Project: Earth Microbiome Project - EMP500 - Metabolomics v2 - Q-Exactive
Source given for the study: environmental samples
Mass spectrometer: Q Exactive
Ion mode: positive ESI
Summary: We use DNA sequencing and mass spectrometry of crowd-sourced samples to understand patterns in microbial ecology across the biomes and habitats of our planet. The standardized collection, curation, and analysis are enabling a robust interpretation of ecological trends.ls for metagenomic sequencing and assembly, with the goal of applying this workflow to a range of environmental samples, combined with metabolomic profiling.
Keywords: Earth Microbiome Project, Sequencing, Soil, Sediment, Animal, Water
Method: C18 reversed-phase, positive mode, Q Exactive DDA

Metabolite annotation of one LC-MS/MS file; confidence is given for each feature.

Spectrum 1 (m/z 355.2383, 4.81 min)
86.0601=43 [C4H8NO+];
88.8861=5;
98.0600=21 [C5H8NO+];
98.0962=13 [C6H12N+];
112.0756=16 [C6H10NO+];
119.0855=11 [C9H11+];
120.0904=5;
124.0756=8 [C7H10NO+];
125.8490=5;
138.0911=9 [C8H12NO+];
157.1010=13 [C12H13+];
159.1168=19 [C12H15+];
165.1383=13 [C10H17N2+];
183.1492=28 [C10H19N2O+];
185.1325=72 [C14H17+];
249.8942=5;
270.1855=100 [C18H24NO+ (C4H7NO lost)];
355.2379=84 [C22H31N2O2+ (precursor)]
Annotation: Tentative composition C22H31N2O2+.

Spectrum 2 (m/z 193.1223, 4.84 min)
55.0547=7 [C4H7+];
57.0705=7 [C4H9+];
67.0545=2;
81.0698=3;
95.0852=7 [C7H11+ (C5H6O2 lost)];
123.0441=4;
123.0802=2;
133.1010=2;
137.0598=24 [C8H9O2+ (C4H8 lost)];
138.0675=13 [C8H10O2+•];
151.0754=100 [C9H11O2+ (C3H6 lost)];
165.0909=10 [C10H13O2+ (C2H4 lost)];
175.1124=3;
175.1483=5;
193.1224=55 [C12H17O2+ (precursor)]
Annotation: The ion is C12H17O2+.

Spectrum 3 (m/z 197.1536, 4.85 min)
55.0547=6 [C4H7+];
57.0704=100 [C4H9+];
61.0544=4;
81.0700=10 [C6H9+];
83.0857=52 [C6H11+];
95.0855=42 [C7H11+];
109.1010=14 [C8H13+ (C4H8O2 lost)];
113.0964=6 [C7H13O+ (C5H8O lost)];
113.9632=8;
139.0381=6;
148.9997=4;
151.1481=68 [C11H19+ (CH2O2 lost)];
169.1584=20 [C11H21O+ (CO lost)];
197.1534=9 [C12H21O2+ (precursor)]
Annotation: The ion is C12H21O2+.

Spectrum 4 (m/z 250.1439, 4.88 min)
57.0703=8 [C4H9+];
62.0530=2;
110.0599=13 [C6H8NO+];
152.0706=29 [C8H10NO2+ (C6H10O lost)];
166.1226=83 [C10H16NO+ (C4H4O2 lost)];
176.0702=4 [C10H10NO2+ (C4H10O lost)];
190.1227=10 [C12H16NO+ (C2H4O2 lost)];
190.9709=3;
194.0814=9 [C10H12NO3+ (C4H8 lost)];
208.1331=100 [C12H18NO2+ (C2H2O lost)];
236.7498=3;
250.1441=32 [C14H20NO3+ (precursor)]
Annotation: The ion is C14H20NO3+.

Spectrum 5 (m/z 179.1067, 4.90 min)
81.0700=9 [C6H9+ (C5H6O2 lost)];
83.0493=4 [C5H7O+ (C6H8O lost)];
91.0543=4 [C7H7+ (C4H8O2 lost)];
95.0855=10 [C7H11+ (C4H4O2 lost)];
105.0699=7 [C8H9+ (C3H6O2 lost)];
109.0648=6 [C7H9O+ (C4H6O lost)];
109.1013=3;
123.0441=8 [C7H7O2+ (C4H8 lost)];
123.0805=13 [C8H11O+ (C3H4O lost)];
123.1168=8 [C9H15+ (C2O2 lost)];
133.0651=3;
133.1012=6 [C10H13+ (CH2O2 lost)];
137.0597=23 [C8H9O2+ (C3H6 lost)];
138.0674=4;
151.0754=100 [C9H11O2+ (C2H4 lost)];
151.1114=7 [C10H15O+ (CO lost)];
161.0962=8 [C11H13O+ (H2O lost)];
179.1066=38 [C11H15O2+ (precursor)]
Annotation: The ion is C11H15O2+.

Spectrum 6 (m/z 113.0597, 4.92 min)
53.0026=3;
53.0391=3;
55.0183=3;
58.0656=10;
63.9454=3;
69.0338=86 [C4H5O+ (C2H4O lost)];
70.0655=4;
71.9295=14;
71.9406=25;
72.9374=5;
89.9509=6;
90.9476=4;
96.0809=12;
103.0204=3;
113.0597=100 [C6H9O2+ (precursor)]
Annotation: The ion is C6H9O2+.
Chance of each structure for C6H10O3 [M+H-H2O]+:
- (Hydroxyethyl)methacrylate, C=C(C)C(=O)OCCO (45%)
- other (55%)

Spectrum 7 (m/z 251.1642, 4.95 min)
57.0704=37 [C4H9+];
107.0856=8 [C8H11+];
109.0648=10 [C7H9O+];
121.1011=8 [C9H13+];
123.0804=34 [C8H11O+];
127.0391=5 [C6H7O3+];
137.0963=13 [C9H13O+];
149.0962=23 [C10H13O+];
165.0911=65 [C10H13O2+ (C5H10O lost)];
167.1066=7 [C10H15O2+ (C5H8O lost)];
173.1325=11 [C13H17+ (C2H6O3 lost)];
177.0910=18 [C11H13O2+ (C4H10O lost)];
191.1430=20 [C13H19O+ (C2H4O2 lost)];
195.1014=9 [C11H15O3+ (C4H8 lost)];
205.1585=5 [C14H21O+ (CH2O2 lost)];
209.1535=6 [C13H21O2+ (C2H2O lost)];
233.1537=11 [C15H21O2+ (H2O lost)];
251.1642=100 [C15H23O3+ (precursor)]
Annotation: The ion is C15H23O3+.

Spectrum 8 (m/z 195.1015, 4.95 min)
57.0704=7 [C4H9+];
95.0855=3 [C7H11+];
97.0648=3 [C6H9O+ (C5H6O2 lost)];
107.0854=2 [C8H11+ (C3H4O3 lost)];
121.1010=4 [C9H13+ (C2H2O3 lost)];
123.0805=3 [C8H11O+ (C3H4O2 lost)];
125.0598=8 [C7H9O2+ (C4H6O lost)];
125.0963=2 [C8H13O+ (C3H2O2 lost)];
135.0441=2 [C8H7O2+ (C3H8O lost)];
136.0475=6;
139.0389=5 [C7H7O3+ (C4H8 lost)];
139.1117=5 [C9H15O+ (C2O2 lost)];
149.0964=6 [C10H13O+ (CH2O2 lost)];
151.0751=4 [C9H11O2+ (C2H4O lost)];
167.1071=2 [C10H15O2+ (CO lost)];
177.0909=3 [C11H13O2+ (H2O lost)];
179.0702=10 [C10H11O3+ (CH4 lost)];
195.1018=100 [C11H15O3+ (precursor)]
Annotation: The ion is C11H15O3+.
